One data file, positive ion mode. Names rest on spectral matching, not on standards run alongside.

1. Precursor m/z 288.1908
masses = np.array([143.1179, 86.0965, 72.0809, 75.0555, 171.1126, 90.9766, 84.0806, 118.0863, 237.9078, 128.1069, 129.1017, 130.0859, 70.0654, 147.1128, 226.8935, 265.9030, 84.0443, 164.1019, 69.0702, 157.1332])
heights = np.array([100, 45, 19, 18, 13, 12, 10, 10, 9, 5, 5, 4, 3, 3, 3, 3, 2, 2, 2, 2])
ann = ["C7H15N2O+", "C5H12N+", "C4H10N+", "C2H7N2O+", "C8H15N2O2+", "", "C5H10N+", "C5H12NO2+", "", "C7H14NO+", "C6H13N2O+", "", "", "", "", "", "", "", "", ""]
What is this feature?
Ion C13H26N3O4+, likely [M+H]+ of C13H25N3O4; structure open. Elutes at 103 s.
Possible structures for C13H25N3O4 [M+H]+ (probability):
Gly-Ile-Val, CCC(C)C(NC(=O)CN)C(=O)NC(C(=O)O)C(C)C (0.23)
Gly-Leu-Val, CC(C)CC(NC(=O)CN)C(=O)NC(C(=O)O)C(C)C (0.07)
other (0.70)

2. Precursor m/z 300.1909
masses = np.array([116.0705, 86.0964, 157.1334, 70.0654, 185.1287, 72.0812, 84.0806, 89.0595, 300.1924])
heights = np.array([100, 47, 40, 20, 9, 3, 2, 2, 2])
ann = ["C5H10NO2+", "C5H12N+", "C8H17N2O+", "C4H8N+", "C9H17N2O2+", "", "", "", "C14H26N3O4+ precursor"]
Annotation?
Ion C14H26N3O4+, likely [M+H]+ of C14H25N3O4; structure open. Elutes at 106 s.
Possible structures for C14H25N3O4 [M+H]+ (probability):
Ala-Ile-Pro, CCC(C)C(NC(=O)C(C)N)C(=O)N1CCCC1C(=O)O (0.11)
Ala-Leu-Pro, CC(C)CC(NC(=O)C(C)N)C(=O)N1CCCC1C(=O)O (0.09)
other (0.80)

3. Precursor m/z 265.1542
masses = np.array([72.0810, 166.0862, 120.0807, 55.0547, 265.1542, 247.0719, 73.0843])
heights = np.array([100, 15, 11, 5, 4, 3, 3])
ann = ["C4H10N+ valine immonium", "C9H12NO2+ (loss of C5H9NO)", "C8H10N+ phenylalanine immonium", "C4H7+", "C14H21N2O3+ precursor", "", ""]
Best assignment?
Neutral formula C14H20N2O3 ([M+H]+); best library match Valylphenylalanine, SMILES CC(C)C(N)C(=O)NC(Cc1ccccc1)C(=O)O. Elutes at 107 s.

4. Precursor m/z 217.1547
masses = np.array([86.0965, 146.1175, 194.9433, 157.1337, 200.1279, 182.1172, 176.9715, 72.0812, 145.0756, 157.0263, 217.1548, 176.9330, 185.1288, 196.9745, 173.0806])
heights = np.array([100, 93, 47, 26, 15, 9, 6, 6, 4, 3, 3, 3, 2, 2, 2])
ann = ["C5H12N+", "C7H16NO2+ (loss of C3H5NO)", "", "C8H17N2O+ (loss of C2H4O2)", "C10H18NO3+ (loss of NH3)", "C10H16NO2+ (loss of H2O + NH3)", "", "C4H10N+", "", "", "C10H21N2O3+ precursor", "", "", "", ""]
Best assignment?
Ion C10H21N2O3+, likely [M+H]+ of C10H20N2O3; structure open. Class: Carboxylic acids and derivatives. Elutes at 108 s.

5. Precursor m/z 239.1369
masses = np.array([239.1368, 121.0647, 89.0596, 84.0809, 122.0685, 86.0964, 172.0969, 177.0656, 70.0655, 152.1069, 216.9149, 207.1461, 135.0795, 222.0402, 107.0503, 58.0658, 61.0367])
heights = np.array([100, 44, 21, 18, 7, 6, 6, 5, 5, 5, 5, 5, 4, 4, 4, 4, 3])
ann = ["C10H20N2NaO3+ precursor", "C8H9O+", "C4H9O2+", "C5H10N+", "", "C5H12N+", "C8H14NO3+ (loss of C2H6NNa)", "", "C4H8N+", "C9H14NO+ (loss of CH6NNaO2)", "", "", "C9H11O+", "", "", "C3H8N+", ""]
What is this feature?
Ion C10H20N2NaO3+, likely [M+Na]+ of C10H20N2O3; structure open. Class: Carboxylic acids and derivatives. This ion alone may not settle the call. Elutes at 118 s.

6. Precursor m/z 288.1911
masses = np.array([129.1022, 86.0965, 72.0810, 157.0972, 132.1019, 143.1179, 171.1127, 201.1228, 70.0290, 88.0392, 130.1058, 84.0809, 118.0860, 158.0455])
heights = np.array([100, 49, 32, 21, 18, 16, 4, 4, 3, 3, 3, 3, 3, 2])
ann = ["C6H13N2O+", "C5H12N+", "C4H10N+", "C7H13N2O2+", "C6H14NO2+", "C7H15N2O+", "C8H15N2O2+", "C9H17N2O3+ (loss of C4H9NO)", "", "", "", "", "", ""]
Identity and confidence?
Ion C13H26N3O4+, likely [M+H]+ of C13H25N3O4; structure open. Class: Carboxylic acids and derivatives. Elutes at 123 s.
Possible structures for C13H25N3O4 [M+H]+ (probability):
Gly-Val-Leu, CC(C)CC(NC(=O)C(NC(=O)CN)C(C)C)C(=O)O (0.32)
Gly-Val-Ile, CCC(C)C(NC(=O)C(NC(=O)CN)C(C)C)C(=O)O (0.07)
other (0.61)

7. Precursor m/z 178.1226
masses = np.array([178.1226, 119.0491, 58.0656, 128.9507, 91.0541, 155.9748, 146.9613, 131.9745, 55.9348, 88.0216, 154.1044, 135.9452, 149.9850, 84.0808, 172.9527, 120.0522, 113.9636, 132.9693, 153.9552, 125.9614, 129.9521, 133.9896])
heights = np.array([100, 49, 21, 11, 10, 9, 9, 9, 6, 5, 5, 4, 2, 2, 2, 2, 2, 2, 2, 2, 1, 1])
ann = ["C11H16NO+ precursor", "C8H7O+ (loss of C3H9N)", "C3H8N+", "", "C7H7+ (loss of C4H9NO)", "", "", "", "", "", "", "", "", "C5H10N+ (loss of C6H6O)", "", "", "", "", "", "", "", ""]
Annotation?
Ion formula C11H16NO+; adduct and structure open. Elutes at 127 s.
Possible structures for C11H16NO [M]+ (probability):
(2-formylphenyl)methyl-trimethylazanium, C[N+](C)(C)Cc1ccccc1C=O (0.28)
trimethyl(phenacyl)azanium, C[N+](C)(C)CC(=O)c1ccccc1 (0.17)
(3-formylphenyl)methyl-trimethylazanium, C[N+](C)(C)Cc1cccc(C=O)c1 (0.11)
(4-formylphenyl)methyl-trimethylazanium, C[N+](C)(C)Cc1ccc(C=O)cc1 (0.07)
other (0.37)

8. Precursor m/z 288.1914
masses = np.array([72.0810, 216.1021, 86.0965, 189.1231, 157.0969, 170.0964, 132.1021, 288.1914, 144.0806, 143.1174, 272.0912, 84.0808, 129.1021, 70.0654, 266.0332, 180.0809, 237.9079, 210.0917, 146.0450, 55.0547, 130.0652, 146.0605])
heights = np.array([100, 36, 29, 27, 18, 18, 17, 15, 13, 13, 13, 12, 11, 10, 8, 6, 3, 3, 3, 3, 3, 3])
ann = ["C4H10N+", "", "C5H12N+", "C8H17N2O3+ (loss of C5H9NO)", "C7H13N2O2+", "C12H12N+", "C6H14NO2+", "C13H26N3O4+ precursor", "C10H10N+", "C7H15N2O+", "", "C5H10N+", "C6H13N2O+", "C4H8N+", "", "", "", "", "", "", "", ""]
Best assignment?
Ion C13H26N3O4+, likely [M+H]+ of C13H25N3O4; structure open. Elutes at 134 s.
Possible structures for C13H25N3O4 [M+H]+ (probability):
Val-Gly-Ile, CCC(C)C(NC(=O)CNC(=O)C(N)C(C)C)C(=O)O (0.36)
Val-Gly-Leu, CC(C)CC(NC(=O)CNC(=O)C(N)C(C)C)C(=O)O (0.09)
other (0.55)

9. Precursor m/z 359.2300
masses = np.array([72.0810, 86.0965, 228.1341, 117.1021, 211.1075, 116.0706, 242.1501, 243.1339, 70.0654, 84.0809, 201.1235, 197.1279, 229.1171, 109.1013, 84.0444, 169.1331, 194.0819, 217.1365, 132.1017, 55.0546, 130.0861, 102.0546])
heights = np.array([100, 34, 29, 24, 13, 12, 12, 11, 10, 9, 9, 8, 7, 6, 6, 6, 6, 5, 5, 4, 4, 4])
ann = ["C4H10N+", "C5H12N+", "C10H18N3O3+", "C5H13N2O+", "C10H15N2O3+", "C5H10NO2+", "C11H20N3O3+", "C11H19N2O4+", "C4H8N+", "C5H10N+", "C9H17N2O3+", "C10H17N2O2+", "", "C8H13+", "C4H6NO+", "C9H17N2O+", "C10H12NO3+", "", "C6H14NO2+", "C4H7+", "", ""]
Best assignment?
Ion C16H31N4O5+, likely [M+H]+ of C16H30N4O5; structure open. Elutes at 138 s.

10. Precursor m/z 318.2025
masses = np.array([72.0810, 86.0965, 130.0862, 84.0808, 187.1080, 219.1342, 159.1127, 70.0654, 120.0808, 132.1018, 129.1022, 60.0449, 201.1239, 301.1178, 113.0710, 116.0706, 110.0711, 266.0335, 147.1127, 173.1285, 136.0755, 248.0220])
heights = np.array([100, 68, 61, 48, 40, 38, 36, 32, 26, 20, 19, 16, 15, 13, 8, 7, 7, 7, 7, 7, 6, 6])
ann = ["C4H10N+", "C5H12N+", "C6H12NO2+", "C5H10N+", "C8H15N2O3+", "C9H19N2O4+ (loss of C5H9NO)", "C7H15N2O2+", "C4H8N+", "C8H10N+", "C6H14NO2+", "C6H13N2O+", "C2H6NO+", "C9H17N2O3+", "", "C5H9N2O+", "C5H10NO2+", "C5H8N3+", "", "C6H15N2O2+", "C8H17N2O2+", "C8H10NO+", ""]
Annotation?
Ion C14H28N3O5+, likely [M+H]+ of C14H27N3O5; structure open. Class: Carboxylic acids and derivatives. Elutes at 140 s.
Possible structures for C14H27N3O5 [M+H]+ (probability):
Ser-Val-Ile, CCC(C)C(NC(=O)C(NC(=O)C(N)CO)C(C)C)C(=O)O (0.06)
Ser-Val-Leu, CC(C)CC(NC(=O)C(NC(=O)C(N)CO)C(C)C)C(=O)O (0.04)
Ser-Leu-Val, CC(C)CC(NC(=O)C(N)CO)C(=O)NC(C(=O)O)C(C)C (0.03)
other (0.87)

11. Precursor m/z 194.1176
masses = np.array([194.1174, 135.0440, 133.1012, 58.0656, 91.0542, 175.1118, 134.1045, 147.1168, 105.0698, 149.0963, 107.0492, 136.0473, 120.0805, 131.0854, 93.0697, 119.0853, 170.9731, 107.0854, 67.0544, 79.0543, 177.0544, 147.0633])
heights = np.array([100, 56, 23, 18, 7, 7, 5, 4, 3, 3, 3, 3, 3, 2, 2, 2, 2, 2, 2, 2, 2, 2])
ann = ["C11H16NO2+ precursor", "C8H7O2+ (loss of C3H9N)", "C10H13+ (loss of CH3NO2)", "C3H8N+", "C7H7+", "", "", "", "C8H9+ (loss of C3H7NO2)", "C10H13O+ (loss of CH3NO)", "C7H7O+ (loss of C4H9NO)", "", "C8H10N+ (loss of C3H6O2)", "C10H11+ (loss of CH5NO2)", "C7H9+", "C9H11+ (loss of C2H5NO2)", "", "", "", "", "", ""]
Identity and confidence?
Ion formula C11H16NO2+; adduct and structure open. Elutes at 144 s.

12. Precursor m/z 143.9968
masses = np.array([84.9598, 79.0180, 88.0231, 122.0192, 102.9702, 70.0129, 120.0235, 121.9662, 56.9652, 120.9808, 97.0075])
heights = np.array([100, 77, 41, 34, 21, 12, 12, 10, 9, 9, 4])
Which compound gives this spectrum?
Not annotated. Elutes at 144 s.

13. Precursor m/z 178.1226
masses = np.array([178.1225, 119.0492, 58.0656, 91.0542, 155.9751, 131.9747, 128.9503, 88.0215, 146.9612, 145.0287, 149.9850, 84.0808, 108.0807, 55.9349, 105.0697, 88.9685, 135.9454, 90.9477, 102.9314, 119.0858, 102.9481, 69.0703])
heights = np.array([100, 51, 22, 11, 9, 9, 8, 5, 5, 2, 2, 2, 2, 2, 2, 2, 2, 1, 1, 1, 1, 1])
ann = ["C11H16NO+ precursor", "C8H7O+ (loss of C3H9N)", "C3H8N+", "C7H7+ (loss of C4H9NO)", "", "", "", "", "", "", "", "C5H10N+ (loss of C6H6O)", "C7H10N+ (loss of C4H6O)", "", "", "", "", "", "", "", "", ""]
Which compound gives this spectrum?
Ion formula C11H16NO+; adduct and structure open. Elutes at 149 s.
Possible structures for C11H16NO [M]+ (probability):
(2-formylphenyl)methyl-trimethylazanium, C[N+](C)(C)Cc1ccccc1C=O (0.28)
trimethyl(phenacyl)azanium, C[N+](C)(C)CC(=O)c1ccccc1 (0.17)
(3-formylphenyl)methyl-trimethylazanium, C[N+](C)(C)Cc1cccc(C=O)c1 (0.11)
(4-formylphenyl)methyl-trimethylazanium, C[N+](C)(C)Cc1ccc(C=O)cc1 (0.07)
other (0.37)

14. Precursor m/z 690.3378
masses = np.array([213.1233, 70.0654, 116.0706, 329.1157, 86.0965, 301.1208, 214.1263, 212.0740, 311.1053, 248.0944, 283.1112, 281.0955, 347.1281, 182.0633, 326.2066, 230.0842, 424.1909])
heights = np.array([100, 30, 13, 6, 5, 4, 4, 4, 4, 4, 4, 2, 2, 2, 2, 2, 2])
ann = ["C10H17N2O3+", "C4H8N+", "C5H10NO2+", "C14H21N2O5S+", "C5H12N+", "", "", "C10H14NO2S+", "", "", "", "", "", "", "", "", ""]
Annotation?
Ion formula C30H52N5O11S+; adduct and structure open. Elutes at 164 s.

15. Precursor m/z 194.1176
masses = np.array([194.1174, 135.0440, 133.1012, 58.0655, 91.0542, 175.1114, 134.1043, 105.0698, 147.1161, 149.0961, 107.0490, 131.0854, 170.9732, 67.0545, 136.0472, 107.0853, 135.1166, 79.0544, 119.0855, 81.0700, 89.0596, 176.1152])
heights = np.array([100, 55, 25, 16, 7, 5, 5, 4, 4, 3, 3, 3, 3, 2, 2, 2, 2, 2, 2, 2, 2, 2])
ann = ["C11H16NO2+ precursor", "C8H7O2+ (loss of C3H9N)", "C10H13+ (loss of CH3NO2)", "C3H8N+", "C7H7+", "", "", "C8H9+ (loss of C3H7NO2)", "", "C10H13O+ (loss of CH3NO)", "C7H7O+ (loss of C4H9NO)", "C10H11+ (loss of CH5NO2)", "", "C5H7+", "", "", "", "", "", "", "", ""]
What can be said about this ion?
Ion formula C11H16NO2+; adduct and structure open. Elutes at 166 s.

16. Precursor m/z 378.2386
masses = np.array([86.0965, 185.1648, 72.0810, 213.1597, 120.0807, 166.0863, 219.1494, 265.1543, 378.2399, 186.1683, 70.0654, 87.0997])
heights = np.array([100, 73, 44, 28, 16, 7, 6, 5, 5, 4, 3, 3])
ann = ["C5H12N+", "C10H21N2O+", "C4H10N+", "C11H21N2O2+", "C8H10N+", "C9H12NO2+", "C13H19N2O+", "C14H21N2O3+", "C20H32N3O4+ precursor", "", "", ""]
Annotation?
Ion C20H32N3O4+, likely [M+H]+ of C20H31N3O4; structure open. Elutes at 184 s.
Possible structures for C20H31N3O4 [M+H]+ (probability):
Ile-Val-Phe, CCC(C)C(N)C(=O)NC(C(=O)NC(Cc1ccccc1)C(=O)O)C(C)C (0.44)
Leu-Val-Phe, CC(C)CC(N)C(=O)NC(C(=O)NC(Cc1ccccc1)C(=O)O)C(C)C (0.04)
Val-Ile-Phe, CCC(C)C(NC(=O)C(N)C(C)C)C(=O)NC(Cc1ccccc1)C(=O)O (0.03)
other (0.49)

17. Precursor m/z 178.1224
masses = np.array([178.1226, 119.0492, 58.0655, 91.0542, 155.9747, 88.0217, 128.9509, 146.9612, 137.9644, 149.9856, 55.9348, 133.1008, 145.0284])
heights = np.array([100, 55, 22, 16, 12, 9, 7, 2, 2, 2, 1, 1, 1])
ann = ["C11H16NO+ precursor", "C8H7O+ (loss of C3H9N)", "C3H8N+", "C7H7+ (loss of C4H9NO)", "", "", "", "", "", "", "", "", ""]
What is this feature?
Ion formula C11H16NO+; adduct and structure open. Elutes at 205 s.
Possible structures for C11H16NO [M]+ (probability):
trimethyl(phenacyl)azanium, C[N+](C)(C)CC(=O)c1ccccc1 (0.23)
(3-formylphenyl)methyl-trimethylazanium, C[N+](C)(C)Cc1cccc(C=O)c1 (0.18)
(2-formylphenyl)methyl-trimethylazanium, C[N+](C)(C)Cc1ccccc1C=O (0.17)
(4-formylphenyl)methyl-trimethylazanium, C[N+](C)(C)Cc1ccc(C=O)cc1 (0.04)
other (0.38)

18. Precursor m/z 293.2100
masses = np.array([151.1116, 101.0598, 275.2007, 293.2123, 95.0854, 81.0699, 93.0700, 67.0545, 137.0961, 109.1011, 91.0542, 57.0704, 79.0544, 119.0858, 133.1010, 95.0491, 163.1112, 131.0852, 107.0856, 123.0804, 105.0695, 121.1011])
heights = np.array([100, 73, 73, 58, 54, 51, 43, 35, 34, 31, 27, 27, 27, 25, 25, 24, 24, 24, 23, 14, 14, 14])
ann = ["C10H15O+", "C5H9O2+", "C18H27O2+ (loss of H2O)", "C18H29O3+ precursor", "C7H11+", "C6H9+", "C7H9+", "C5H7+", "C9H13O+", "C8H13+", "C7H7+", "C4H9+", "C6H7+", "C9H11+", "C10H13+", "C6H7O+", "C11H15O+", "C10H11+", "C8H11+", "C8H11O+", "C8H9+", "C9H13+"]
Which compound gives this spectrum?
Ion formula C18H29O3+; adduct and structure open. Class: Fatty Acyls. Elutes at 225 s.

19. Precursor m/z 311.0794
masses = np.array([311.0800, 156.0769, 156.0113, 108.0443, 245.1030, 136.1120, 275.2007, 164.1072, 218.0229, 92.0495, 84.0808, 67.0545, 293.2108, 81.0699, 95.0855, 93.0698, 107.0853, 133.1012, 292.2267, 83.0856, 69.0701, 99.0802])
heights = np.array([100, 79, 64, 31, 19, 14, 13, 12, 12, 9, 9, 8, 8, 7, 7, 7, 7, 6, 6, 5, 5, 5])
ann = ["C12H15N4O4S+ precursor", "C6H10N3O2+", "C6H6NO2S+", "C6H6NO+", "C12H13N4O2+ (loss of H2O2S)", "", "", "", "C6H8N3O4S+ (loss of C6H7N)", "C6H6N+", "", "", "", "", "", "", "", "", "", "", "", ""]
Best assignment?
Level 3: C12H14N4O4S | [M+H]+ | Sulfadimethoxine or isomer | O(C)c1cc(NS(=O)(=O)c2ccc(N)cc2)nc(OC)n1 Could also be Sulfadoxine (COc1ncnc(NS(=O)(=O)c2ccc(N)cc2)c1OC). Elutes at 228 s.

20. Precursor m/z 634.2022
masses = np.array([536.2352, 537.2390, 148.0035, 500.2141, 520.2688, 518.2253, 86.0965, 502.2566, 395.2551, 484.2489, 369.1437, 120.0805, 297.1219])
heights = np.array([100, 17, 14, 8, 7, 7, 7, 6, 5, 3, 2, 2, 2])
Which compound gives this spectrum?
Unassigned. Elutes at 232 s.

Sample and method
Sample origin: Mus musculus
Acquired on: Q Exactive
Preparation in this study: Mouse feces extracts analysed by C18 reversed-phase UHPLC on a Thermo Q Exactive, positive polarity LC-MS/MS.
This injection: medium: normal chow diet; genotype: wild type; material: feces
Project: SEED - Fpr1
Tags: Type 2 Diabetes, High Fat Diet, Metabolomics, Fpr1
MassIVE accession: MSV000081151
